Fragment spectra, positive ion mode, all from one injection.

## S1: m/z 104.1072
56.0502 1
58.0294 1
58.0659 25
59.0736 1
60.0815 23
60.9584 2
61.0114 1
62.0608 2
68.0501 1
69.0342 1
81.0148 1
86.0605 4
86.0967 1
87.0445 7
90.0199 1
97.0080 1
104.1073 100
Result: The ion is C5H14NO+. Class: Organonitrogen compounds. tR 1.0 min.
Peaks: 104.1073: precursor; 62.0608: C2H8NO+ loss of C3H6; 60.0815: C3H10N+ loss of C2H4O; 58.0659: C3H8N+ loss of C2H6O; 56.0502: C3H6N+ loss of C2H8O

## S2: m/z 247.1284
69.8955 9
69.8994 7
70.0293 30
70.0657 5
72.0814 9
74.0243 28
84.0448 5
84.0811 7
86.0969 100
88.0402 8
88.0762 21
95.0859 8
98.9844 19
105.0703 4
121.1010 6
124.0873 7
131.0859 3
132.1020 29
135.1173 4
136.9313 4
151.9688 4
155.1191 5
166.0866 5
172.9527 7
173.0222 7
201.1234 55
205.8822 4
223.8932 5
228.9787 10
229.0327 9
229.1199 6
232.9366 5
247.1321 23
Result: Likely formula C10H18N2O5 ([M+H]+, ion C10H19N2O5+). tR 1.0 min.
Peaks: 247.1321: precursor; 229.1199: C10H17N2O4+ loss of H2O; 201.1234: C9H17N2O3+ loss of CH2O2; 166.0866: C9H12NO2+ loss of CH7NO3; 155.1191: C8H15N2O+ loss of C2H4O4; 132.1020: C6H14NO2+ loss of C4H5NO3; 121.1010: C9H13+ loss of CH6N2O5; 95.0859: C7H11+ loss of C3H8N2O5; 88.0762: C4H10NO+ loss of C6H9NO4; 88.0402: C3H6NO2+ loss of C7H13NO3; 86.0969: C5H12N+ loss of C5H7NO5; 84.0811: C5H10N+ loss of C5H9NO5; 84.0448: C4H6NO+ loss of C6H13NO4; 74.0243: C2H4NO2+ loss of C8H15NO3; 72.0814: C4H10N+ loss of C6H9NO5; 70.0657: C4H8N+ loss of C6H11NO5; 70.0293: C3H4NO+ loss of C7H15NO4
Possible structures for C10H18N2O5 [M+H]+ (probability): beta-Aspartylleucine, CC(C)CC(NC(=O)CC(N)C(=O)O)C(=O)O: 0.43; Asp-Ile, CCC(C)C(NC(=O)C(N)CC(=O)O)C(=O)O: 0.03; none of these: 0.54

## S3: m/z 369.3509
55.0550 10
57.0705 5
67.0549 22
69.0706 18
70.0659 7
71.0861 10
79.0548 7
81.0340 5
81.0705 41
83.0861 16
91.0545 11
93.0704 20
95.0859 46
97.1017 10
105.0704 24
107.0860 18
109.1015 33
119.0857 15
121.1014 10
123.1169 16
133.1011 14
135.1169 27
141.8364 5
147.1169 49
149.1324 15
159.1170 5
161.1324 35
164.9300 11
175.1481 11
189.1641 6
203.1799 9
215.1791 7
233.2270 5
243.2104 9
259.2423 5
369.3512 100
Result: Precursor ion composition C27H45+; no structure assigned. tR 1.0 min.
Peaks: 369.3512: precursor; 259.2423: C19H31+ loss of C8H14; 243.2104: C18H27+ loss of C9H18; 233.2270: C17H29+ loss of C10H16; 215.1791: C16H23+ loss of C11H22; 203.1799: C15H23+ loss of C12H22; 189.1641: C14H21+ loss of C13H24; 175.1481: C13H19+ loss of C14H26; 161.1324: C12H17+; 159.1170: C12H15+; 149.1324: C11H17+; 147.1169: C11H15+; 135.1169: C10H15+; 133.1011: C10H13+; 123.1169: C9H15+; 121.1014: C9H13+; 119.0857: C9H11+; 109.1015: C8H13+; 107.0860: C8H11+; 105.0704: C8H9+; 97.1017: C7H13+; 95.0859: C7H11+; 93.0704: C7H9+; 91.0545: C7H7+; 83.0861: C6H11+; 81.0705: C6H9+; 79.0548: C6H7+; 71.0861: C5H11+; 69.0706: C5H9+; 67.0549: C5H7+; 57.0705: C4H9+; 55.0550: C4H7+

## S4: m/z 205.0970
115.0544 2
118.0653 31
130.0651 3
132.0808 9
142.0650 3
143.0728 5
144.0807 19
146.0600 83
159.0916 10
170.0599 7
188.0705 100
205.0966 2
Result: [M+H]+ of Tryptophan (C11H12N2O2); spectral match. c12ccccc1[nH]cc2CC(N)C(=O)O Ambiguous: O=C(O)CNCc1c[nH]c2ccccc12 fits too. (Organoheterocyclic compounds / Indoles and derivatives). tR 1.0 min.
Peaks: 205.0966: precursor; 188.0705: C11H10NO2+ loss of NH3; 170.0599: C11H8NO+ loss of H2O + NH3; 159.0916: C10H11N2+ loss of CH2O2; 146.0600: C9H8NO+ loss of C2H5NO; 144.0807: C10H10N+ loss of CH3NO2; 142.0650: C10H8N+ loss of CH5NO2; 132.0808: C9H10N+ loss of C2H3NO2; 130.0651: C9H8N+ loss of C2H5NO2; 118.0653: C8H8N+ loss of C3H5NO2; 115.0544: C9H7+ loss of C2H6N2O2

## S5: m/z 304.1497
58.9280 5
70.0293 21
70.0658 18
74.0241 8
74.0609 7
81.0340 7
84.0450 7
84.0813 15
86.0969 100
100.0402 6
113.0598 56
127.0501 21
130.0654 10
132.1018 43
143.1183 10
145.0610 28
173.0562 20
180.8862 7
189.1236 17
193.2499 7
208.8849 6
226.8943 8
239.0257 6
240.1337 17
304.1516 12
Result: Likely formula C12H21N3O6 ([M+H]+, ion C12H22N3O6+). tR 1.1 min.
Peaks: 304.1516: precursor; 240.1337: C11H18N3O3+ loss of CH2O2 + H2O; 189.1236: C8H17N2O3+ loss of C4H5NO3; 173.0562: C6H9N2O4+ loss of C6H13NO2; 145.0610: C5H9N2O3+ loss of C7H13NO3; 143.1183: C7H15N2O+ loss of C5H7NO5; 132.1018: C6H14NO2+ loss of C6H8N2O4; 130.0654: C9H8N+ loss of C3H14N2O6; 127.0501: C5H7N2O2+ loss of C7H15NO4; 113.0598: C6H9O2+ loss of C6H13N3O4; 100.0402: C4H6NO2+; 86.0969: C5H12N+; 84.0813: C5H10N+; 84.0450: C4H6NO+; 81.0340: C5H5O+; 74.0609: C3H8NO+; 74.0241: C2H4NO2+; 70.0658: C4H8N+; 70.0293: C3H4NO+
Possible structures for C12H21N3O6 [M+H]+ (probability): Asp-Gly-Leu, CC(C)CC(NC(=O)CNC(=O)C(N)CC(=O)O)C(=O)O: 0.16; Asp-Gly-Ile, CCC(C)C(NC(=O)CNC(=O)C(N)CC(=O)O)C(=O)O: 0.13; none of these: 0.71

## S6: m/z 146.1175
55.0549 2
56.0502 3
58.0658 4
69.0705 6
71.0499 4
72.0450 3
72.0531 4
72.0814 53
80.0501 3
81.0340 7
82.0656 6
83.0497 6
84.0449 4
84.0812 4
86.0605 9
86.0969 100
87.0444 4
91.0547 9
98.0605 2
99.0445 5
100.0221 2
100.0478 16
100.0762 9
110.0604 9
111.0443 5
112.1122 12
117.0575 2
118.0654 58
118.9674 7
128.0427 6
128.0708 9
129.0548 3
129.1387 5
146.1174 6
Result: The ion is C7H16NO2+. Class: Carboxylic acids and derivatives. tR 1.1 min.
Peaks: 146.1174: precursor; 100.0762: C5H10NO+ loss of C2H6O; 87.0444: C4H7O2+ loss of C3H9N; 86.0969: C5H12N+ loss of C2H4O2; 86.0605: C4H8NO+ loss of C3H8O; 84.0449: C4H6NO+ loss of C3H10O; 83.0497: C5H7O+ loss of C2H9NO; 82.0656: C5H8N+ loss of C2H8O2; 72.0814: C4H10N+ loss of C3H6O2; 71.0499: C4H7O+ loss of C3H9NO; 69.0705: C5H9+ loss of C2H7NO2; 58.0658: C3H8N+ loss of C4H8O2

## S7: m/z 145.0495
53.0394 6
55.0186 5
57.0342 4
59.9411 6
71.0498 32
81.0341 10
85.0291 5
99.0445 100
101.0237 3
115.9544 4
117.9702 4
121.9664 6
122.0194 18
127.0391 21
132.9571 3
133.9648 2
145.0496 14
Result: The ion is C6H9O4+. tR 1.1 min.
Peaks: 145.0496: precursor; 127.0391: C6H7O3+ loss of H2O; 99.0445: C5H7O2+ loss of CH2O2; 85.0291: C4H5O2+ loss of C2H4O2; 81.0341: C5H5O+ loss of CH2O2 + H2O; 71.0498: C4H7O+ loss of C2H2O3; 57.0342: C3H5O+ loss of C3H4O3; 55.0186: C3H3O+ loss of C3H6O3; 53.0394: C4H5+ loss of C2H4O4

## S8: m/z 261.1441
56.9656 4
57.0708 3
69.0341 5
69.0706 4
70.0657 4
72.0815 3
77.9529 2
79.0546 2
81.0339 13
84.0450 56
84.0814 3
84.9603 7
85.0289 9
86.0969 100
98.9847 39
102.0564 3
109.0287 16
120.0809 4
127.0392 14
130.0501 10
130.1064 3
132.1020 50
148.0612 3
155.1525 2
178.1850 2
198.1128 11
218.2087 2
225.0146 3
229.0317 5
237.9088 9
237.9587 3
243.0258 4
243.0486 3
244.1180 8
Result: Level 3: C11H20N2O5 | [M+H]+ | gamma-Glutamylleucine or isomer | CC(C)CC(N=C(O)CCC(N)C(=O)O)C(=O)O. Compound class: Carboxylic acids and derivatives. tR 1.2 min.
Peaks: 244.1180: C11H18NO5+ loss of NH3; 198.1128: C10H16NO3+ loss of CH5NO2; 132.1020: C6H14NO2+ loss of C5H7NO3; 130.0501: C5H8NO3+ loss of C6H13NO2; 86.0969: C5H12N+ loss of C6H9NO5; 84.0450: C4H6NO+ loss of C7H15NO4

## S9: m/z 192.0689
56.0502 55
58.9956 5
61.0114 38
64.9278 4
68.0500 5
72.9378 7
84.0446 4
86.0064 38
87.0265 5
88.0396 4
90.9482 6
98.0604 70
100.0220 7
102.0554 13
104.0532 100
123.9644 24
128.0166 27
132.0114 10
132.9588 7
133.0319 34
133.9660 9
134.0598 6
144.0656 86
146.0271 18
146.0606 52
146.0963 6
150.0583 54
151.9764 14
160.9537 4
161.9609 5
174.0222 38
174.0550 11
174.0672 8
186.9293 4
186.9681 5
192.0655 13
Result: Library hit: N-acetyl-dl-methionine; C7H13NO3S; [M+H]+; CSCCC(NC(C)=O)C(=O)O. Belongs to Carboxylic acids and derivatives. tR 1.3 min.
Peaks: 150.0583: C5H12NO2S+ loss of C2H2O; 146.0271: C5H8NO2S+ loss of C2H6O; 144.0656: C6H10NO3+ loss of CH4S; 133.0319: C5H9O2S+ (piece *C(CCSC)C(=O)O); 132.0114: C4H6NO2S+ loss of C3H8O; 128.0166: C5H6NOS+ loss of C2H8O2; 104.0532: C4H10NS+ loss of C3H4O3; 102.0554: C4H8NO2+ loss of C3H6OS; 100.0220: C4H6NS+ loss of C3H8O3; 98.0604: C5H8NO+ loss of C2H6O2S; 88.0396: C3H6NO2+ loss of C4H8OS; 86.0064: C3H4NS+ loss of C4H10O3; 68.0500: C4H6N+ loss of C3H8O3S; 61.0114: C2H5S+ loss of C5H9NO3; 58.9956: C2H3S+ loss of C5H11NO3; 56.0502: C3H6N+ loss of C4H8O3S

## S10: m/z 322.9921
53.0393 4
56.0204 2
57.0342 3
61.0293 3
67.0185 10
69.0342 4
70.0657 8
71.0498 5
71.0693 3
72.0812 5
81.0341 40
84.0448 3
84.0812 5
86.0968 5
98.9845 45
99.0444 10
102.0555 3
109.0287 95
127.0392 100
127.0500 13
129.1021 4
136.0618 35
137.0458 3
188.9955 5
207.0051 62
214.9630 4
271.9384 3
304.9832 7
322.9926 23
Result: The ion is C6H13O11P2+. Class: Organooxygen compounds. tR 1.5 min.
Peaks: 322.9926: precursor; 304.9832: C6H11O10P2+ loss of H2O; 127.0392: C6H7O3+ loss of H6O8P2; 109.0287: C6H5O2+; 99.0444: C5H7O2+; 98.9845: H4O4P+; 81.0341: C5H5O+; 71.0498: C4H7O+; 69.0342: C4H5O+; 67.0185: C4H3O+
Possible structures for C6H14O12P2 [M+H-H2O]+ (probability): Fosfructose, O=P(O)(O)OCC1OC(O)(COP(=O)(O)O)C(O)C1O: 0.30; 1,6-di-O-phosphono-fructose, O=C(COP(=O)(O)O)C(O)C(O)C(O)COP(=O)(O)O: 0.07; none of these: 0.63

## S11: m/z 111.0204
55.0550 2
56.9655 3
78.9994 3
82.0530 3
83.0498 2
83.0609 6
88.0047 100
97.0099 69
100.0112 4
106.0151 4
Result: No confident match or formula. tR 1.5 min.

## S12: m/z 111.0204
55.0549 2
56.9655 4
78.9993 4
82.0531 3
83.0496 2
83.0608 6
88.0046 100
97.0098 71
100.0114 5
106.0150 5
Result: No confident match or formula. tR 1.7 min.

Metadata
Sample origin: Golden Syrian hamster
Instrument: Q Exactive Plus
Preparation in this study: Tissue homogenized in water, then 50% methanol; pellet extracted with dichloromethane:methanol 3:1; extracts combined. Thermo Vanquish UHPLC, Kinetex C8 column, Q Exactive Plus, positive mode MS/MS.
This injection: health: uninfected; material: spleen; method: C8 column, positive mode, Q Exactive Plus; treatment: antibiotics
Project: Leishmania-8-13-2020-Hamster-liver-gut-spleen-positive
